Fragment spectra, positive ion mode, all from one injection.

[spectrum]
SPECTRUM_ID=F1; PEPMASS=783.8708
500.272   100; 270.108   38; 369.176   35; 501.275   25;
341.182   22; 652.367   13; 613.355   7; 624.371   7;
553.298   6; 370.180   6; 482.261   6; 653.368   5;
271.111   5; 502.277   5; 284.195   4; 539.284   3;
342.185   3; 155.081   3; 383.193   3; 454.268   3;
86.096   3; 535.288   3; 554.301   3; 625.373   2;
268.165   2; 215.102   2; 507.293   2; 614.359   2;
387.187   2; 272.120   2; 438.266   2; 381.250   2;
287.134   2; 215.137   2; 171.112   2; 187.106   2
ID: No confident match or formula. tR 3.9 min.

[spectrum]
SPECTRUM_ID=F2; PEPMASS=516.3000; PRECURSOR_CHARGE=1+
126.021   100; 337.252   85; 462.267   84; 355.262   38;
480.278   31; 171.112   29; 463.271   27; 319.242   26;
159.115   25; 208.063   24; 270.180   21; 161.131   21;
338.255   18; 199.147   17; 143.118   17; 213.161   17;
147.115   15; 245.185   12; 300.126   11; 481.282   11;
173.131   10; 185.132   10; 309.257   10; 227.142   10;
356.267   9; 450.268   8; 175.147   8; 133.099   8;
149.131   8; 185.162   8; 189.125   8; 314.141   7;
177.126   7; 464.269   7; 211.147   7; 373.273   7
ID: Ion C26H46NO7S+, likely [M+H]+ of C26H45NO7S; structure open. Class: Steroids and steroid derivatives. Estimated probability 0.98. tR 4.0 min.
Possible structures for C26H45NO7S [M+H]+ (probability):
- taurohyocholic acid, CC(CCC(=O)NCCS(=O)(=O)O)C1CCC2C3C(O)C(O)C4CC(O)CCC4(C)C3CCC12C 30%
- CC(CCC(=O)NCCS(=O)(=O)O)C1CCC2C3(O)CCC4CC(O)CCC4(C)C3CC(O)C12C 5%
- CC(CCC(=O)NCCS(=O)(=O)O)C1CCC2C3CC(O)C4CC(O)CCC4(C)C3CC(O)C12C 3%
- not listed 62%

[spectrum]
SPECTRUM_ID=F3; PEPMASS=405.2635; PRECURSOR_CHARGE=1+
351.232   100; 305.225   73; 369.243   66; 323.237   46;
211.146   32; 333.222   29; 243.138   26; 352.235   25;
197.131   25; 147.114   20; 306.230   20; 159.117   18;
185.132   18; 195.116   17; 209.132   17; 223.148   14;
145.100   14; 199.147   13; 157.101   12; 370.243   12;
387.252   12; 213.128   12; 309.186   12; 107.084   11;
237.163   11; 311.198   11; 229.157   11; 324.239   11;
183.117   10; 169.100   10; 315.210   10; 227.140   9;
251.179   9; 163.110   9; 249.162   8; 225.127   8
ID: Level 2: 3a-7,12-diketo-cholanic-acid | C24H36O5 | [M+H]+ | CC(CCC(=O)O)C1CCC2C3C(=O)CC4CC(O)CCC4(C)C3CC(=O)C12C. Compound class: Lipids and lipid-like molecules > Steroids and steroid derivatives. tR 4.7 min.

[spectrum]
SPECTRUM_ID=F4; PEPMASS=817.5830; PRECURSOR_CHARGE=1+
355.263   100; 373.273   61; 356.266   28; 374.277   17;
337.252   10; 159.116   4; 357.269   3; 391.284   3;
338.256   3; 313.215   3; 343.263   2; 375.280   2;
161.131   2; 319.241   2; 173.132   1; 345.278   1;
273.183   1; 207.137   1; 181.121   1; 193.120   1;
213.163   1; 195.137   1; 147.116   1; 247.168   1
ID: Composition C48H81O10+; not identified further. Class: Steroids and steroid derivatives. Estimated probability 1.00. tR 4.8 min.
Possible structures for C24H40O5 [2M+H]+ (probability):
- cholic acid, CC(CCC(=O)O)C1CCC2C3C(O)CC4CC(O)CCC4(C)C3CC(O)C12C 30%
- not listed 70%

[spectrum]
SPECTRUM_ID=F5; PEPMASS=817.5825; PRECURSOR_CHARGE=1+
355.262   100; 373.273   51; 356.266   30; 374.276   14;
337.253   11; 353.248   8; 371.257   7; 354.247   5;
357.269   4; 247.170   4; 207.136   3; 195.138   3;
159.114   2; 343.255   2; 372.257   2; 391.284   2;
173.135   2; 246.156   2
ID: Composition C48H81O10+; not identified further. Class: Steroids and steroid derivatives. Estimated probability 1.00. tR 4.8 min.
Possible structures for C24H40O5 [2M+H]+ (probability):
- cholic acid, CC(CCC(=O)O)C1CCC2C3C(O)CC4CC(O)CCC4(C)C3CC(O)C12C 30%
- not listed 70%

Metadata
Organism or sample type: Mus musculus
Mass spectrometer: impact
Preparation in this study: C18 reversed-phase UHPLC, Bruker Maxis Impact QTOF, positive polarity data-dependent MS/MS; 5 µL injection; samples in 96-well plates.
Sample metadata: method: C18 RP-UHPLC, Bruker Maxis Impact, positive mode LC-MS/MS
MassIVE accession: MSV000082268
